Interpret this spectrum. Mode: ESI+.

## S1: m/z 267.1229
84.961: 13 | 91.933: 15 | 116.144: 24 | 119.050: 78 C8H7O+ | 137.060: 7 C8H9O2+ | 165.055: 100 C9H9O3+ | 193.050: 21 C10H9O4+ (loss of C4H10O) | 205.123: 13 C13H17O2+ (loss of CH2O3) | 207.102: 48 C12H15O3+ (loss of C2H4O2) | 211.060: 42 C10H11O5+ (loss of C4H8) | 223.133: 12 C13H19O3+ (loss of CO2) | 225.112: 66 C12H17O4+ (loss of C2H2O) | 249.112: 32 C14H17O4+ (loss of H2O) | 267.122: 25 precursor
What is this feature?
Composition C14H19O5+; not identified further. Estimated probability 0.97. Eluted at 123 s.

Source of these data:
Organism or sample type: Homo sapiens
Mass spectrometer: Q-Exactive
Preparation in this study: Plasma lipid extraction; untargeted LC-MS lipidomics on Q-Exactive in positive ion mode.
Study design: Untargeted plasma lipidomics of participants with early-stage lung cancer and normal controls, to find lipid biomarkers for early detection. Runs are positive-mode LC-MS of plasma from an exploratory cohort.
Material: plasma
Method: positive mode LC-MS, Q-Exactive
Clinical group: normal control
Data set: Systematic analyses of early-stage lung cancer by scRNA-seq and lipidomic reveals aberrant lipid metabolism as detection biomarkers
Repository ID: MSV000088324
